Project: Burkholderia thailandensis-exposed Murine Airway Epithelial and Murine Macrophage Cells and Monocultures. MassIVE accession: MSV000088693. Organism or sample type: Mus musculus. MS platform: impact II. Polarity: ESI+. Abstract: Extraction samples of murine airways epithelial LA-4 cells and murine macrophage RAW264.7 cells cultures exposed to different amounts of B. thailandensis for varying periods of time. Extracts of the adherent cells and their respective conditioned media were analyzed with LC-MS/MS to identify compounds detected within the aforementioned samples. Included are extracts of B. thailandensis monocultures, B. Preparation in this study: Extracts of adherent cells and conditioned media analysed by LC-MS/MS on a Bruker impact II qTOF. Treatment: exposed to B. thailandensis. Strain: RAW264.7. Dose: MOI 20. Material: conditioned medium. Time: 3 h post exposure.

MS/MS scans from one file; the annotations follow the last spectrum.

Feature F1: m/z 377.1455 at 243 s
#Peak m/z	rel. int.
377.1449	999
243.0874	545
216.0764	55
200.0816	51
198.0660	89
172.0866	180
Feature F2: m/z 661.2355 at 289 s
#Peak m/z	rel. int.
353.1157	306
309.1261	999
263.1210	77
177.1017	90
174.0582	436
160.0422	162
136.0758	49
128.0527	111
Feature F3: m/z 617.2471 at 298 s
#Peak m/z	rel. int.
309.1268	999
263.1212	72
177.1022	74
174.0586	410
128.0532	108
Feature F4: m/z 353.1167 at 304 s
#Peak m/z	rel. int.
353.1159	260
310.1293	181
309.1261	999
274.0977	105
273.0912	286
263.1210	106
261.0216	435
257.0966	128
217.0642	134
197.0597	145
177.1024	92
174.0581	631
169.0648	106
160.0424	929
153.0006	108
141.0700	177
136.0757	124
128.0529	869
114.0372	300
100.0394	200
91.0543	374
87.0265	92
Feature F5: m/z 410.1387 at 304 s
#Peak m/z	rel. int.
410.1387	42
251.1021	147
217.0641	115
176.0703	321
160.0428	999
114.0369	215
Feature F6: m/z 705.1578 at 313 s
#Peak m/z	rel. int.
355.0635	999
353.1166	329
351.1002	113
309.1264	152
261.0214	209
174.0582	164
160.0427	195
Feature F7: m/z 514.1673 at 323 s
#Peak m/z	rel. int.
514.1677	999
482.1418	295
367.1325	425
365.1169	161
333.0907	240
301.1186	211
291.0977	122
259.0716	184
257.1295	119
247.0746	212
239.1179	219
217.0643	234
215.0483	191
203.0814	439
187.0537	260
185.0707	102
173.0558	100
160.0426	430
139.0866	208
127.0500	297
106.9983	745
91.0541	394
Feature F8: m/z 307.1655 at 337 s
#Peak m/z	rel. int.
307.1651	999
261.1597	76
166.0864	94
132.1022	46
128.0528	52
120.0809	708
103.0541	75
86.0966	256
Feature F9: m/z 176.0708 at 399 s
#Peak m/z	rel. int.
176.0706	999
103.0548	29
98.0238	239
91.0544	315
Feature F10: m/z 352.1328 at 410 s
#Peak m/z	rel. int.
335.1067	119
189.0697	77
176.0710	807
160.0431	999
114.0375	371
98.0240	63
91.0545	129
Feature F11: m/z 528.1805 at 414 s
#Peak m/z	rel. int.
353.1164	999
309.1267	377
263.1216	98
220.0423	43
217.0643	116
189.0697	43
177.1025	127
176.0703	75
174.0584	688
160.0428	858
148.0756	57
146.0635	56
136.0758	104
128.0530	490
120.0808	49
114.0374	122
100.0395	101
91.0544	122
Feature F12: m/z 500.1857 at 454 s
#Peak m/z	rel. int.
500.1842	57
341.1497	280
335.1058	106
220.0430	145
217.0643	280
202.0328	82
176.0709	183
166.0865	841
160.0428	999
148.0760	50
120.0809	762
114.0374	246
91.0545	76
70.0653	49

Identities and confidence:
F1 (377.1455): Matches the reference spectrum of Riboflavin. Formula C17H20N4O6, ion [M+H]+, structure Cc1cc2nc3c(=O)[nH]c(=O)nc-3n(CC(O)C(O)C(O)CO)c2cc1C.
Peak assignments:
m/z 377.1449 precursor
m/z 200.0816 C11H10N3O+
m/z 198.0660 C11H8N3O+
m/z 172.0866 C10H10N3+
F2 (661.2355): Level 4: C21H45N2O19S+.
Peak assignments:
m/z 353.1157 C16H21N2O5S+
m/z 309.1261 C15H21N2O3S+
m/z 263.1210 C14H19N2OS+
m/z 177.1017 C10H13N2O+
m/z 174.0582 C7H12NO2S+
m/z 160.0422 C6H10NO2S+
m/z 136.0758 C8H10NO+
m/z 128.0527 C6H10NS+
F3 (617.2471): Ion formula C30H41N4O6S2+; adduct and structure open. Class: Carboxylic acids and derivatives.
Peak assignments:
m/z 263.1212 C14H19N2OS+
m/z 177.1022 C10H13N2O+
m/z 174.0586 C7H12NO2S+
m/z 128.0532 C6H10NS+
F4 (353.1167): Likely formula C16H20N2O5S ([M+H]+, ion C16H21N2O5S+).
Structure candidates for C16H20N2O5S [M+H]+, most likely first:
Benzylpenicilloic acid, CC1(C)SC(C(NC(=O)Cc2ccccc2)C(=O)O)NC1C(=O)O, p=0.47
CC1(C)C(C(=O)O)N2C(=O)C(NC(=O)Cc3ccccc3)C2[SH]1O, p=0.13
CC1(C)SCC(NC(=O)OCc2ccccc2)C(=O)NC1C(=O)O, p=0.04
not listed, p=0.36
Peak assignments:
m/z 353.1159 precursor
m/z 309.1261 C15H21N2O3S+ loss of CO2
m/z 274.0977 C11H18N2O4S+•
m/z 273.0912 C11H17N2O4S+ loss of C5H4O
m/z 263.1210 C14H19N2OS+ loss of C2H2O4
m/z 261.0216 C13H9O4S+ loss of C3H12N2O
m/z 257.0966 C11H17N2O3S+ loss of C5H4O2
m/z 217.0642 C8H13N2O3S+
m/z 177.1024 C10H13N2O+
m/z 174.0581 C7H12NO2S+
m/z 160.0424 C6H10NO2S+
m/z 153.0006 C7H5O2S+
m/z 141.0700 C11H9+
m/z 136.0757 C8H10NO+
m/z 128.0529 C6H10NS+
m/z 114.0372 C5H8NS+
m/z 100.0394 C4H6NO2+
m/z 91.0543 C7H7+
m/z 87.0265 C4H7S+
F5 (410.1387): Likely formula C18H23N3O6S ([M+H]+, ion C18H24N3O6S+).
Structure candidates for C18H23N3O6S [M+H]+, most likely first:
CC1(C)SC(C(NC(=O)Cc2ccccc2)C(=O)NCC(=O)O)NC1C(=O)O (in silico), p=0.22
not listed, p=0.78
Peak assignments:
m/z 410.1387 precursor
m/z 251.1021 C12H15N2O4+
m/z 176.0703 C10H10NO2+
m/z 160.0428 C6H10NO2S+
m/z 114.0369 C5H8NS+
F6 (705.1578): Level 4: C24H38N2O18PS+.
Peak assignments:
m/z 174.0582 C7H12NO2S+
m/z 160.0427 C6H10NO2S+
F7 (514.1673): Likely formula C22H31N3O7S2 ([M+H]+, ion C22H32N3O7S2+).
Peak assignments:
m/z 514.1677 precursor
m/z 482.1418 C21H28N3O6S2+ loss of CH4O
m/z 367.1325 C17H23N2O5S+
m/z 365.1169 C17H21N2O5S+
m/z 333.0907 C16H17N2O4S+
m/z 301.1186 C16H17N2O4+
m/z 259.0716 C13H11N2O4+
m/z 257.1295 C15H17N2O2+
m/z 239.1179 C15H15N2O+
m/z 203.0814 C11H11N2O2+
m/z 185.0707 C11H9N2O+
m/z 173.0558 C6H9N2O4+
m/z 160.0426 C6H10NO2S+
m/z 139.0866 C7H11N2O+
m/z 127.0500 C5H7N2O2+
m/z 91.0541 C7H7+
F8 (307.1655): Likely formula C16H22N2O4 ([M+H]+, ion C16H23N2O4+). Class: Carboxylic acids and derivatives.
Peak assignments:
m/z 307.1651 precursor
m/z 261.1597 C15H21N2O2+ loss of CH2O2
m/z 166.0864 C9H12NO2+
m/z 132.1022 C6H14NO2+
m/z 120.0809 C8H10N+
m/z 103.0541 C8H7+
m/z 86.0966 C5H12N+
F9 (176.0708): Likely formula C10H9NO2 ([M+H]+, ion C10H10NO2+).
Structure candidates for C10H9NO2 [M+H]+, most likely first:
2-benzyl-1,3-oxazol-4-ol, Oc1coc(Cc2ccccc2)n1, p=0.14
5-benzyl-1,2-oxazol-3-one, O=c1cc(Cc2ccccc2)o[nH]1, p=0.06
not listed, p=0.80
Peak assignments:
m/z 176.0706 precursor
m/z 103.0548 C8H7+ loss of C2H3NO2
m/z 98.0238 C4H4NO2+ loss of C6H6
m/z 91.0544 C7H7+ loss of C3H3NO2
F10 (352.1328): [M+NH4]+ of Penicillin G (C16H18N2O4S); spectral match. CC1(C)SC2C(NC(=O)Cc3ccccc3)C(=O)N2C1C(=O)O.
Peak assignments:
m/z 176.0710 C10H10NO2+
m/z 160.0431 C6H10NO2S+
m/z 114.0375 C5H8NS+
m/z 98.0240 C4H4NO2+
m/z 91.0545 C7H7+ benzyl/tropylium
F11 (528.1805): Likely formula C26H29N3O7S ([M+H]+, ion C26H30N3O7S+). Class: Peptidomimetics.
Structure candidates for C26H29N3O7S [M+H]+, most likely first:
CC1(C)SC(C(NC(=O)Cc2ccccc2)C(=O)O)N(C(=O)CNC(=O)Cc2ccccc2)C1C(=O)O, p=0.19
not listed, p=0.81
Peak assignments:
m/z 263.1216 C14H19N2OS+
m/z 220.0423 C11H10NO2S+
m/z 177.1025 C10H13N2O+
m/z 176.0703 C10H10NO2+
m/z 174.0584 C7H12NO2S+
m/z 160.0428 C6H10NO2S+
m/z 148.0756 C9H10NO+
m/z 146.0635 C6H12NOS+
m/z 136.0758 C8H10NO+
m/z 128.0530 C6H10NS+
m/z 120.0808 C8H10N+
m/z 114.0374 C5H8NS+
m/z 100.0395 C4H6NO2+
m/z 91.0544 C7H7+
F12 (500.1857): Likely formula C25H29N3O6S ([M+H]+, ion C25H30N3O6S+). Class: Carboxylic acids and derivatives.
Structure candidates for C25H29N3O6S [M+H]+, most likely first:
CC1(C)SC(C(NC(=O)Cc2ccccc2)C(=O)NC(Cc2ccccc2)C(=O)O)NC1C(=O)O (in silico), p=0.23
not listed, p=0.77
Peak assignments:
m/z 500.1842 precursor
m/z 341.1497 C19H21N2O4+
m/z 220.0430 C11H10NO2S+
m/z 202.0328 C11H8NOS+
m/z 176.0709 C10H10NO2+
m/z 166.0865 C9H12NO2+
m/z 160.0428 C6H10NO2S+
m/z 148.0760 C9H10NO+
m/z 120.0809 C8H10N+
m/z 114.0374 C5H8NS+
m/z 91.0545 C7H7+
m/z 70.0653 C4H8N+
